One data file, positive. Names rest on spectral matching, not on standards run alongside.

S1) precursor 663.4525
663.451 100 C42H64O4P+ precursor
495.264 68 C30H40O4P+
551.326 44 C34H48O4P+
439.204 36 C26H32O4P+
607.388 35 C38H56O4P+ (C4H8 lost)
383.140 27 C22H24O4P+
327.078 21
552.330 21
496.270 20
173.154 16
608.400 12
115.113 12
440.199 8
231.193 8
328.080 6
297.282 5
384.140 5
174.154 4
251.044 4
497.277 4
488.326 4
544.385 3
553.324 3
175.157 3
503.368 3
289.233 3
191.162 3
307.110 3
Annotation: [M+H]+ of C42H63O4P. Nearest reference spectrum Tris(2,4-di-tert-butylphenyl)phosphate, CC(C)(C)c1ccc(OP(=O)(Oc2ccc(C(C)(C)C)cc2C(C)(C)C)Oc2ccc(C(C)(C)C)cc2C(C)(C)C)c(C(C)(C)C)c1; the fit is partial, so an isomer is as likely. Belongs to Organic acids and derivatives > Organic phosphoric acids and derivatives. Retention time: 9.2 min.

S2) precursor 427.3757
203.126 100 C10H19O4+
315.258 17
204.129 10
185.117 8 C10H17O3+
425.288 5
Annotation: Ion formula C26H51O4+; adduct and structure open. Class: Fatty Acyls. (p = 0.97). Retention time: 9.2 min.
Structure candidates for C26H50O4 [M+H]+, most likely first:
- Dioctyl sebacate, CCCCCCCCOC(=O)CCCCCCCCC(=O)OCCCCCCCC: 0.30
- bis (2ethylhexyl) sebacate, CCCCC(CC)COC(=O)CCCCCCCCC(=O)OCC(CC)CCCC: 0.10
- none of these: 0.60

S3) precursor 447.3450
149.023 100 C8H5O3+
167.034 62 C8H7O4+
307.189 16 C18H27O4+
141.163 15 C10H21+
168.037 7
150.027 6
Annotation: C28H47O4+; most likely C28H46O4 as [M+H]+. No structure assigned. Class: Benzene and substituted derivatives. (p = 0.92). Retention time: 9.3 min.
Structure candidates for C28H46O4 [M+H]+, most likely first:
- bis(3-ethyl-2-methylheptan-2-yl) benzene-1,2-dicarboxylate, CCCCC(CC)C(C)(C)OC(=O)c1ccccc1C(=O)OC(C)(C)C(CC)CCCC: 0.07
- bis(2-propylheptyl) benzene-1,2-dicarboxylate, CCCCCC(CCC)COC(=O)c1ccccc1C(=O)OCC(CCC)CCCCC: 0.06
- CC(CCC(=O)OC(C)(C)C)C1CCC2C3C(O)CC4CC(=O)CCC4(C)C3CCC12C: 0.05
- none of these: 0.82

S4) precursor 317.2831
317.283 100 C22H37O+ precursor
299.275 51 C22H35+ (H2O lost)
215.179 13 C16H23+
163.149 9 C12H19+
161.129 9
300.276 9
137.135 8
175.146 7
243.210 7 C18H27+ (C4H10O lost)
201.159 7
191.184 7
133.102 7
135.116 7 C10H15+
233.221 6
217.194 6 C16H25+
203.177 6
95.082 6
107.084 5 C8H11+
218.191 5
169.157 5 C11H21O+
233.186 4
190.173 4
231.206 4
159.115 4
234.227 4
123.117 4 C9H15+
97.103 4
113.093 4
Annotation: Ion formula C22H37O+; adduct and structure open. (p = 0.95). Retention time: 8.3 min.
Structure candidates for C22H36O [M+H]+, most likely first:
- 20-Methylpregn-5-en-3beta-ol, CC(C)C1CCC2C3CC=C4CC(O)CCC4(C)C3CCC12C: 0.06
- C=C(C)C1CCC2C3CCC4CC(C)(O)CCC4C3CCC12C: 0.05
- CCC1C(C)CC2C3CC=C4CC(O)CCC4(C)C3CCC12C: 0.05
- CC12CCC(O)CC1CCC1C2CCC23CCCCC2CCC13: 0.04
- none of these: 0.80

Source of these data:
Species: Homo sapiens
Acquired on: maXis
Preparation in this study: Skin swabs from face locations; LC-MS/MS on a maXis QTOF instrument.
Run details: time: day 14, 84 hours after use; material: facial skin swab; treatment: Colgate facial cleanser
Dataset: Colgate facial cleanser longitudinal study Skin samples
